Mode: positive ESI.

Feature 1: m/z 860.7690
[67.0547, 0.48] (C5H7+)
[69.0705, 0.56] (C5H9+)
[81.0703, 1.00] (C6H9+)
[83.0859, 0.59] (C6H11+)
[95.0859, 0.77] (C7H11+)
[97.1015, 0.56] (C7H13+)
[109.1013, 0.52] (C8H13+)
[121.1011, 0.42] (C9H13+)
[123.1168, 0.39] (C9H15+)
[135.1166, 0.49] (C10H15+)
Assignment: [M+NH4]+ of TG 51:3, C54H98O6 (rule-based lipid annotation). Elutes at 1195 s. Collision energy 30.

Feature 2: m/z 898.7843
[67.0548, 0.52] (C5H7+)
[69.0704, 0.35] (C5H9+)
[81.0703, 0.88] (C6H9+)
[83.0859, 0.47] (C6H11+)
[93.0702, 0.36] (C7H9+)
[95.0858, 1.00] (C7H11+)
[97.1015, 0.38] (C7H13+)
[109.1013, 0.58] (C8H13+)
[121.1012, 0.48] (C9H13+)
[135.1167, 0.41] (C10H15+)
Assignment: Level 3: TG 54:5 | C57H100O6 | [M+NH4]+. Elutes at 1202 s. Collision energy 30.

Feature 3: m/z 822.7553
[57.0705, 0.48] (C4H9+)
[69.0704, 0.59] (C5H9+)
[71.0860, 0.86] (C5H11+)
[81.0703, 0.56] (C6H9+)
[83.0858, 0.69] (C6H11+)
[85.1015, 0.42] (C6H13+)
[95.0857, 1.00] (C7H11+)
[97.1014, 0.50] (C7H13+)
[109.1012, 0.78] (C8H13+)
[523.4718, 0.46] (C33H63O4+)
Assignment: Level 3: TG 48:1 | C51H96O6 | [M+NH4]+. Elutes at 1207 s. Collision energy 30.

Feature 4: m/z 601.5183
[67.0548, 0.73] (C5H7+)
[69.0704, 0.54] (C5H9+)
[81.0703, 0.91] (C6H9+)
[83.0859, 0.49] (C6H11+)
[95.0858, 1.00] (C7H11+)
[97.1014, 0.40] (C7H13+)
[109.1013, 0.55] (C8H13+)
[121.1011, 0.30] (C9H13+)
[135.1166, 0.31] (C10H15+)
[210.0588, 0.33]
Assignment: Composition C39H69O4+; not identified further. Likely class: Glycerolipids. Confidence 0.99. Elutes at 1212 s. Collision energy 30.

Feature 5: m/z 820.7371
[57.0705, 0.67] (C4H9+)
[71.0860, 0.60] (C5H11+)
[81.0703, 0.94] (C6H9+)
[83.0860, 0.40] (C6H11+)
[85.1015, 0.44] (C6H13+)
[95.0858, 1.00] (C7H11+)
[97.1014, 0.40] (C7H13+)
[109.1013, 0.63] (C8H13+)
[123.1169, 0.48] (C9H15+)
[523.4689, 0.47]
Assignment: Level 3: TG 48:2 | C51H94O6 | [M+NH4]+. Elutes at 1197 s. Collision energy 30.

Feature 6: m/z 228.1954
[69.0704, 0.27] (C5H9+)
[81.0704, 0.36] (C6H9+)
[83.0859, 0.64] (C6H11+)
[95.0857, 1.00] (C7H11+)
[97.1014, 0.35] (C7H13+)
[109.1013, 0.83] (C8H13+)
[111.0806, 0.24] (C7H11O+)
[133.1009, 0.27] (C10H13+ (loss of C3H13NO2))
[175.1478, 0.92] (C13H19+ (loss of 2 H2O + NH3))
[193.1582, 0.34] (C13H21O+ (loss of H2O + NH3))
Assignment: Composition C13H26NO2+; not identified further. Likely class: Fatty Acyls. Confidence 1.00. Elutes at 1187 s. Collision energy 30.

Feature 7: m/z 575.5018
[57.0705, 0.45] (C4H9+)
[67.0547, 0.71] (C5H7+)
[69.0704, 0.60] (C5H9+)
[81.0703, 0.88] (C6H9+)
[83.0859, 0.63] (C6H11+)
[95.0858, 1.00] (C7H11+)
[97.1014, 0.42] (C7H13+)
[109.1013, 0.47] (C8H13+)
[121.1012, 0.47] (C9H13+)
[135.1167, 0.42] (C10H15+)
Assignment: Composition C37H67O4+; not identified further. Likely class: Glycerolipids. Confidence 1.00. Elutes at 1212 s. Collision energy 30.

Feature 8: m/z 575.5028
[57.0705, 0.55] (C4H9+)
[67.0548, 0.60] (C5H7+)
[69.0704, 0.51] (C5H9+)
[71.0860, 0.45] (C5H11+)
[81.0703, 1.00] (C6H9+)
[83.0859, 0.50] (C6H11+)
[95.0858, 0.91] (C7H11+)
[97.1014, 0.33] (C7H13+)
[109.1012, 0.44] (C8H13+)
[121.1010, 0.30] (C9H13+)
Assignment: Composition C37H67O4+; not identified further. Likely class: Glycerolipids. Confidence 1.00. Elutes at 1184 s. Collision energy 30.

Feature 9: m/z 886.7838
[67.0548, 0.34] (C5H7+)
[71.0860, 0.20] (C5H11+)
[74.0605, 1.00]
[81.0703, 0.59] (C6H9+)
[83.0859, 0.23] (C6H11+)
[95.0858, 0.59] (C7H11+)
[109.1013, 0.36] (C8H13+)
[121.1011, 0.22] (C9H13+)
[123.1168, 0.25] (C9H15+)
[589.5173, 0.30]
Assignment: Composition C56H104NO6+; not identified further. Likely class: Glycerolipids. Confidence 0.99. Elutes at 1212 s. Collision energy 30.

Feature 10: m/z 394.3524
[89.0601, 1.00]
[133.0857, 0.66]
[143.0071, 0.10]
[148.0422, 0.09]
[151.0963, 0.18] (C6H15O4+)
[177.1120, 0.09]
[195.1224, 0.60] (C8H19O5+)
[307.9005, 0.08]
[340.0834, 0.08]
[352.6523, 0.09]
Assignment: Ion C21H48NO5+, likely [M+NH4]+ of C21H44O5; structure open. Likely class: Organooxygen compounds. Confidence 0.95. Elutes at 1197 s. Collision energy 30.
Ranked candidates for C21H44O5 [M+NH4]+: 9% 2-[2-[2-(2-tridecoxyethoxy)ethoxy]ethoxy]ethanol, CCCCCCCCCCCCCOCCOCCOCCOCCO | 6% 2-[2-[2-(2-tridecan-7-yloxyethoxy)ethoxy]ethoxy]ethanol, CCCCCCC(CCCCCC)OCCOCCOCCOCCO | 4% CCCCCCCCCCCC(C)OCCOCCOCCOCCO (in silico) | 81% not listed

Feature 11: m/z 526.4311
[52.0485, 0.07]
[67.8826, 0.07]
[81.0703, 0.07] (C6H9+)
[83.0863, 0.07] (C6H11+)
[89.0601, 1.00]
[133.0857, 0.75]
[177.1120, 0.08]
[178.9587, 0.07]
[245.0163, 0.07]
[384.4753, 0.07]
Assignment: Ion C27H60NO8+, likely [M+NH4]+ of C27H56O8; structure open. Likely class: Organooxygen compounds. Confidence 0.90. Elutes at 1183 s. Collision energy 30.
Ranked candidates for C27H56O8 [M+NH4]+: 19% CCCCCCCCCCCCCOCCOCCOCCOCCOCCOCCOCCO | 10% CCCCCCCCCCCC(C)OCCOCCOCCOCCOCCOCCOCCO (in silico) | 71% not listed

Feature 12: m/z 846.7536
[71.0860, 0.66] (C5H11+)
[81.0703, 0.72] (C6H9+)
[83.0859, 0.53] (C6H11+)
[85.1016, 0.47] (C6H13+)
[95.0858, 1.00] (C7H11+)
[97.1014, 0.35] (C7H13+)
[109.1013, 0.58] (C8H13+)
[121.1012, 0.39] (C9H13+)
[551.5029, 0.38] (C35H67O4+)
[573.4873, 0.34] (C37H65O4+)
Assignment: Level 3: TG 50:3 | C53H96O6 | [M+NH4]+. Elutes at 1203 s. Collision energy 30.

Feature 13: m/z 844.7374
[67.0548, 0.46] (C5H7+)
[71.0860, 0.60] (C5H11+)
[81.0703, 0.78] (C6H9+)
[83.0860, 0.55] (C6H11+)
[85.1015, 0.47] (C6H13+)
[95.0858, 1.00] (C7H11+)
[97.1015, 0.30] (C7H13+)
[109.1012, 0.52] (C8H13+)
[121.1013, 0.30] (C9H13+)
[123.1169, 0.36] (C9H15+)
Assignment: Ion C53H98NO6+, likely [M+NH4]+ of C53H94O6; structure open. Likely class: Glycerolipids. Confidence 0.96. Elutes at 1183 s. Collision energy 30.

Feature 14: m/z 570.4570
[65.9718, 0.08]
[89.0601, 1.00] (C4H9O2+)
[133.0857, 0.68] (C6H13O3+)
[177.1122, 0.13] (C8H17O4+)
[245.9453, 0.07]
[278.1236, 0.07]
[323.9842, 0.07]
[371.9350, 0.07]
[432.1987, 0.07]
[436.2154, 0.06]
Assignment: Ion C29H64NO9+, likely [M+NH4]+ of C29H60O9; structure open. Likely class: Organooxygen compounds. Confidence 0.91. Elutes at 1182 s. Collision energy 30.
Ranked candidates for C29H60O9 [M+NH4]+: 26% CCCCCCCCCCCC(C)OCCOCCOCCOCCOCCOCCOCCOCCO | 14% CCCCCCCCCCCCCOCCOCCOCCOCCOCCOCCOCCOCCO | 4% CCCCCCCCCCC(CC)OCCOCCOCCOCCOCCOCCOCCOCCO (in silico) | 3% CCCCCCC(CCCCCC)OCCOCCOCCOCCOCCOCCOCCOCCO (in silico) | 53% not listed

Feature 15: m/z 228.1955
[81.0703, 0.41] (C6H9+)
[83.0859, 0.68] (C6H11+)
[95.0858, 0.91] (C7H11+)
[97.1013, 0.40] (C7H13+)
[109.1012, 1.00] (C8H13+)
[133.1009, 0.29] (C10H13+ (loss of C3H13NO2))
[146.0380, 0.25]
[151.1479, 0.28] (C11H19+ (loss of C2H7NO2))
[175.1477, 0.98] (C13H19+ (loss of 2 H2O + NH3))
[193.1583, 0.37] (C13H21O+ (loss of H2O + NH3))
Assignment: Composition C13H26NO2+; not identified further. Likely class: Fatty Acyls. Confidence 1.00. Elutes at 1208 s. Collision energy 30.

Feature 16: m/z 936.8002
[67.0548, 0.33] (C5H7+)
[69.0704, 0.69] (C5H9+)
[71.0861, 0.88] (C5H11+)
[81.0703, 1.00] (C6H9+)
[83.0859, 0.73] (C6H11+)
[85.1015, 0.70] (C6H13+)
[95.0859, 1.00] (C7H11+)
[97.1015, 1.00] (C7H13+)
[109.1014, 0.42] (C8H13+)
[111.1170, 0.54] (C8H15+)
Assignment: Ion C60H106NO6+, likely [M+NH4]+ of C60H102O6; structure open. Likely class: Glycerolipids. Confidence 0.95. Elutes at 1215 s. Collision energy 30.

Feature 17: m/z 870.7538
[67.0547, 0.65] (C5H7+)
[69.0704, 0.50] (C5H9+)
[71.0860, 0.76] (C5H11+)
[81.0702, 0.87] (C6H9+)
[83.0859, 0.62] (C6H11+)
[85.1015, 0.48] (C6H13+)
[95.0858, 1.00] (C7H11+)
[97.1013, 0.49] (C7H13+)
[109.1013, 0.80] (C8H13+)
[214.0497, 0.41] (C12H8NO3+)
Assignment: Composition C55H100NO6+; not identified further. Likely class: Glycerolipids. Confidence 0.94. Elutes at 1187 s. Collision energy 30.

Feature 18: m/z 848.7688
[69.0704, 0.47] (C5H9+)
[71.0860, 0.47] (C5H11+)
[81.0703, 0.81] (C6H9+)
[83.0859, 0.72] (C6H11+)
[95.0858, 1.00] (C7H11+)
[97.1014, 0.49] (C7H13+)
[109.1013, 0.62] (C8H13+)
[121.1011, 0.39] (C9H13+)
[549.4869, 0.52] (C35H65O4+)
[575.5023, 0.63] (C37H67O4+)
Assignment: Lipid: TG 50:2 (C53H98O6, [M+NH4]+). Elutes at 1214 s. Collision energy 30.

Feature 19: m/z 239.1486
[59.0497, 0.30] (C3H7O+)
[74.0716, 0.07]
[89.0601, 1.00] (C4H9O2+)
[93.0105, 0.07]
[99.8715, 0.07]
[105.0336, 0.47] (C7H5O+)
[133.0858, 0.36] (C6H13O3+)
[163.0752, 0.49]
[213.7500, 0.31]
[213.7621, 0.07]
Assignment: Ion C10H23O6+, likely [M+H]+ of C10H22O6; structure open. Likely class: Organooxygen compounds. Confidence 0.96. Elutes at 1186 s. Collision energy 30.
Ranked candidates for C10H22O6 [M+H]+: 30% pentaethylene glycol, OCCOCCOCCOCCOCCO | 70% not listed

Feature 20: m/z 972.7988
[79.0546, 0.57] (C6H7+)
[81.0703, 0.87] (C6H9+)
[83.0860, 0.49] (C6H11+)
[91.0545, 0.67] (C7H7+)
[93.0702, 0.62] (C7H9+)
[95.0857, 1.00] (C7H11+)
[105.0700, 0.46] (C8H9+)
[109.1012, 0.50] (C8H13+)
[119.0856, 0.46] (C9H11+)
[121.1012, 0.66] (C9H13+)
Assignment: Composition C63H106NO6+; not identified further. Likely class: Glycerolipids. Confidence 1.00. Elutes at 1191 s. Collision energy 30.

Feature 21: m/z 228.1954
[81.0703, 0.31] (C6H9+)
[83.0859, 0.60] (C6H11+)
[95.0858, 1.00] (C7H11+)
[97.1014, 0.36] (C7H13+)
[109.1013, 0.75] (C8H13+)
[133.1011, 0.26] (C10H13+ (loss of C3H13NO2))
[146.0379, 0.26]
[147.1165, 0.21] (C11H15+ (loss of C2H11NO2))
[175.1478, 0.94] (C13H19+ (loss of 2 H2O + NH3))
[193.1585, 0.27] (C13H21O+ (loss of H2O + NH3))
Assignment: Composition C13H26NO2+; not identified further. Likely class: Fatty Acyls. Confidence 1.00. Elutes at 1197 s. Collision energy 30.

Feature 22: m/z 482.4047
[57.0706, 0.06] (C4H9+)
[71.0862, 0.06] (C5H11+)
[89.0601, 1.00]
[93.0370, 0.07]
[97.0764, 0.09]
[133.0858, 0.79]
[177.1120, 0.16]
[239.1486, 0.07] (C10H23O6+)
[283.1737, 0.07]
[464.4635, 0.09]
Assignment: Ion C25H56NO7+, likely [M+NH4]+ of C25H52O7; structure open. Likely class: Organooxygen compounds. Confidence 0.94. Elutes at 1192 s. Collision energy 30.
Ranked candidates for C25H52O7 [M+NH4]+: 30% CCCCCCCCCCCCCOCCOCCOCCOCCOCCOCCO | 11% CC(C)CCCCCCCCCCOCCOCCOCCOCCOCCOCCO | 59% not listed

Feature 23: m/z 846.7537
[67.0548, 0.45] (C5H7+)
[81.0703, 0.95] (C6H9+)
[83.0859, 0.57] (C6H11+)
[95.0858, 1.00] (C7H11+)
[97.1014, 0.43] (C7H13+)
[109.1013, 0.59] (C8H13+)
[121.1011, 0.44] (C9H13+)
[123.1168, 0.45] (C9H15+)
[549.4866, 0.43] (C35H65O4+)
[575.5024, 0.45] (C37H67O4+)
Assignment: triacylglycerol; TG 50:3; C53H96O6; [M+NH4]+. Sum composition; the individual chains are not resolved. Elutes at 1182 s. Collision energy 30.

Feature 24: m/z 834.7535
[69.0705, 0.47] (C5H9+)
[71.0860, 0.50] (C5H11+)
[81.0702, 1.00] (C6H9+)
[83.0860, 0.85] (C6H11+)
[85.1017, 0.42] (C6H13+)
[89.0601, 0.44]
[95.0857, 0.94] (C7H11+)
[97.1014, 0.40] (C7H13+)
[109.1013, 0.77] (C8H13+)
[123.1169, 0.49] (C9H15+)
Assignment: Level 3: TG 49:2 | C52H96O6 | [M+NH4]+. Elutes at 1192 s. Collision energy 30.

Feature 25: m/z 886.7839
[69.0704, 0.98] (C5H9+)
[79.9629, 0.48]
[81.0703, 1.00] (C6H9+)
[83.0859, 0.75] (C6H11+)
[95.0857, 0.97] (C7H11+)
[109.1013, 0.50] (C8H13+)
[121.1009, 0.51] (C9H13+)
[393.1536, 0.47]
[466.8089, 0.47]
[699.6467, 0.63]
Assignment: Ion C56H104NO6+, likely [M+NH4]+ of C56H100O6; structure open. Likely class: Glycerolipids. Confidence 0.91. Elutes at 1191 s. Collision energy 30.

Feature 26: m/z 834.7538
[67.0548, 0.48] (C5H7+)
[69.0704, 0.45] (C5H9+)
[71.0860, 0.62] (C5H11+)
[81.0703, 0.98] (C6H9+)
[83.0859, 0.56] (C6H11+)
[95.0858, 1.00] (C7H11+)
[97.1014, 0.43] (C7H13+)
[109.1013, 0.74] (C8H13+)
[123.1168, 0.47] (C9H15+)
[537.4872, 0.47] (C34H65O4+)
Assignment: triacylglycerol; TG 49:2; C52H96O6; [M+NH4]+. Sum composition; the individual chains are not resolved. Elutes at 1202 s. Collision energy 30.

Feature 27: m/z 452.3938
[57.0705, 0.06] (C4H9+)
[89.0601, 1.00]
[133.0857, 0.63]
[145.1223, 0.07] (C8H17O2+)
[155.0703, 0.09] (C8H11O3+)
[163.1326, 0.13] (C8H19O3+)
[177.1120, 0.08]
[213.0286, 0.21]
[213.0411, 0.17]
[239.1486, 0.19] (C10H23O6+)
Assignment: Ion C24H54NO6+, likely [M+NH4]+ of C24H50O6; structure open. Likely class: Organooxygen compounds. Confidence 0.92. Elutes at 1177 s. Collision energy 30.
Ranked candidates for C24H50O6 [M+NH4]+: 30% CCCCCCCCCCCCCCOCCOCCOCCOCCOCCO | 6% CCCCCCCCCCCCC(C)OCCOCCOCCOCCOCCO (in silico) | 3% CCCCCCCCCCCC(CC)OCCOCCOCCOCCOCCO (in silico) | 61% not listed

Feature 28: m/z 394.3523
[57.0705, 0.09] (C4H9+)
[89.0600, 1.00]
[107.0704, 0.12] (C4H11O3+)
[133.0857, 0.63]
[134.1699, 0.09]
[177.1122, 0.10]
[195.1222, 0.71] (C8H19O5+)
[231.7465, 0.09]
[252.8190, 0.10]
Assignment: Ion C21H48NO5+, likely [M+NH4]+ of C21H44O5; structure open. Likely class: Organooxygen compounds. Confidence 0.97. Elutes at 1208 s. Collision energy 30.
Ranked candidates for C21H44O5 [M+NH4]+: 9% 2-[2-[2-(2-tridecoxyethoxy)ethoxy]ethoxy]ethanol, CCCCCCCCCCCCCOCCOCCOCCOCCO | 6% 2-[2-[2-(2-tridecan-7-yloxyethoxy)ethoxy]ethoxy]ethanol, CCCCCCC(CCCCCC)OCCOCCOCCOCCO | 4% CCCCCCCCCCCC(C)OCCOCCOCCOCCO (in silico) | 81% not listed

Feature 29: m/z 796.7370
[57.0705, 0.92] (C4H9+)
[71.0861, 1.00] (C5H11+)
[81.0703, 0.63] (C6H9+)
[83.0859, 0.80] (C6H11+)
[95.0858, 0.93] (C7H11+)
[97.0762, 0.68]
[97.1014, 0.64] (C7H13+)
[109.1012, 0.80] (C8H13+)
[111.0917, 0.56]
[523.4706, 0.77]
Assignment: Composition C49H98NO6+; not identified further. Likely class: Glycerolipids. Confidence 1.00. Elutes at 1209 s. Collision energy 30.

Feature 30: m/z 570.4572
[57.9728, 0.08]
[77.0276, 0.08]
[87.0445, 0.08] (C4H7O2+)
[89.0600, 1.00] (C4H9O2+)
[111.9887, 0.08]
[133.0856, 0.74] (C6H13O3+)
[177.1117, 0.12] (C8H17O4+)
[326.6820, 0.09]
[436.1149, 0.09]
[559.8854, 0.08]
Assignment: Ion C29H64NO9+, likely [M+NH4]+ of C29H60O9; structure open. Likely class: Organooxygen compounds. Confidence 0.91. Elutes at 1192 s. Collision energy 30.
Ranked candidates for C29H60O9 [M+NH4]+: 26% CCCCCCCCCCCC(C)OCCOCCOCCOCCOCCOCCOCCOCCO | 14% CCCCCCCCCCCCCOCCOCCOCCOCCOCCOCCOCCOCCO | 4% CCCCCCCCCCC(CC)OCCOCCOCCOCCOCCOCCOCCOCCO (in silico) | 3% CCCCCCC(CCCCCC)OCCOCCOCCOCCOCCOCCOCCOCCO (in silico) | 53% not listed

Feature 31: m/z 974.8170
[79.0546, 0.27] (C6H7+)
[81.0703, 0.51] (C6H9+)
[83.0859, 0.29] (C6H11+)
[91.0545, 0.32] (C7H7+)
[93.0701, 0.35] (C7H9+)
[95.0858, 0.69] (C7H11+)
[97.1014, 0.25] (C7H13+)
[109.1013, 0.31] (C8H13+)
[121.1011, 0.31] (C9H13+)
[210.1488, 1.00] (C12H20NO2+)
Assignment: Composition C63H108NO6+; not identified further. Likely class: Glycerolipids. Confidence 1.00. Elutes at 1211 s. Collision energy 30.

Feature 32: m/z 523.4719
[57.0705, 1.00] (C4H9+)
[67.0548, 0.24] (C5H7+)
[69.0704, 0.40] (C5H9+)
[71.0860, 0.94] (C5H11+)
[81.0703, 0.54] (C6H9+)
[83.0859, 0.34] (C6H11+)
[85.1016, 0.70] (C6H13+)
[95.0858, 0.82] (C7H11+)
[109.1013, 0.53] (C8H13+)
[123.1168, 0.26] (C9H15+)
Assignment: Ion C33H63O4+, likely [M+H-H2O]+ of C33H64O5; structure open. Likely class: Glycerolipids. Confidence 0.94. Elutes at 1207 s. Collision energy 30.

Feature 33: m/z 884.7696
[67.0548, 0.38] (C5H7+)
[69.0704, 0.35] (C5H9+)
[71.0861, 0.40] (C5H11+)
[81.0703, 1.00] (C6H9+)
[93.0703, 0.32] (C7H9+)
[95.0858, 0.80] (C7H11+)
[97.1015, 0.32] (C7H13+)
[109.1012, 0.44] (C8H13+)
[121.1014, 0.33] (C9H13+)
[135.1167, 0.30] (C10H15+)
Assignment: Tentative composition C56H102NO6+. Elutes at 1192 s. Collision energy 30.

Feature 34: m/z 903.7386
[67.0548, 0.64] (C5H7+)
[81.0703, 1.00] (C6H9+)
[83.0860, 0.46] (C6H11+)
[95.0858, 0.94] (C7H11+)
[109.1013, 0.53] (C8H13+)
[599.5026, 0.47]
[601.5176, 0.77] (C37H70NaO4+)
[621.4842, 0.49] (C39H66NaO4+)
[623.4995, 0.94]
[903.7388, 1.00] (C57H100NaO6+ (precursor))
Assignment: Ion C57H100NaO6+, likely [M+Na]+ of C57H100O6; structure open. Likely class: Glycerolipids. Confidence 0.93. Elutes at 1188 s. Collision energy 30.

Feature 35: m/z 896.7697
[67.0548, 0.37] (C5H7+)
[71.0861, 0.81] (C5H11+)
[81.0703, 0.74] (C6H9+)
[83.0859, 0.59] (C6H11+)
[85.1016, 0.60] (C6H13+)
[95.0858, 1.00] (C7H11+)
[97.1014, 0.29] (C7H13+)
[109.1013, 0.60] (C8H13+)
[123.1168, 0.30] (C9H15+)
[551.5027, 0.56] (C35H67O4+)
Assignment: Lipid: TG 54:6 (C57H98O6, [M+NH4]+). Sum composition; the individual chains are not resolved. Elutes at 1203 s. Collision energy 30.

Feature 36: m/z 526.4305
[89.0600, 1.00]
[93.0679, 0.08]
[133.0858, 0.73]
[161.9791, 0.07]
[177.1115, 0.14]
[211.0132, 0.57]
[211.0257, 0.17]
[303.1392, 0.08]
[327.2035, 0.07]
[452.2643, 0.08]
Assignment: Ion C27H60NO8+, likely [M+NH4]+ of C27H56O8; structure open. Likely class: Organooxygen compounds. Confidence 0.92. Elutes at 1195 s. Collision energy 30.
Ranked candidates for C27H56O8 [M+NH4]+: 19% CCCCCCCCCCCCCOCCOCCOCCOCCOCCOCCOCCO | 10% CCCCCCCCCCCC(C)OCCOCCOCCOCCOCCOCCOCCO (in silico) | 71% not listed

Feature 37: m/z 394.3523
[51.0751, 0.07]
[89.0600, 1.00]
[133.0860, 0.48]
[162.9159, 0.07]
[177.1122, 0.10]
[195.1221, 0.41] (C8H19O5+)
[315.6971, 0.07]
Assignment: Ion C21H48NO5+, likely [M+NH4]+ of C21H44O5; structure open. Likely class: Organooxygen compounds. Confidence 0.96. Elutes at 1186 s. Collision energy 30.
Ranked candidates for C21H44O5 [M+NH4]+: 9% 2-[2-[2-(2-tridecoxyethoxy)ethoxy]ethoxy]ethanol, CCCCCCCCCCCCCOCCOCCOCCOCCO | 6% 2-[2-[2-(2-tridecan-7-yloxyethoxy)ethoxy]ethoxy]ethanol, CCCCCCC(CCCCCC)OCCOCCOCCOCCO | 4% CCCCCCCCCCCC(C)OCCOCCOCCOCCO (in silico) | 81% not listed

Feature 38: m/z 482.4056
[57.0705, 0.09] (C4H9+)
[89.0600, 1.00]
[93.0368, 0.07]
[97.0764, 0.08]
[133.0858, 0.60]
[177.1121, 0.12]
[283.1743, 0.06]
[367.7178, 0.06]
[406.4182, 0.06]
[464.4641, 0.10]
Assignment: Ion C25H56NO7+, likely [M+NH4]+ of C25H52O7; structure open. Likely class: Organooxygen compounds. Confidence 0.94. Elutes at 1203 s. Collision energy 30.
Ranked candidates for C25H52O7 [M+NH4]+: 30% CCCCCCCCCCCCCOCCOCCOCCOCCOCCOCCO | 4% CCCCCCCCCCCC(C)OCCOCCOCCOCCOCCOCCO (in silico) | 3% CC(C)CCCCCCCCCCOCCOCCOCCOCCOCCOCCO | 63% not listed

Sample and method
Acquired on: Thermo Q Exactive HF-X Orbitrap
This injection: method: reversed phase C30, polarity switching; run type: pooled QC; chromatography: Reversed phase; Thermo Accucore C30 (150 x 2.1 mm, 2.6 µm); material: Blood (plasma); sample source: Plasma VLDL Fraction
Data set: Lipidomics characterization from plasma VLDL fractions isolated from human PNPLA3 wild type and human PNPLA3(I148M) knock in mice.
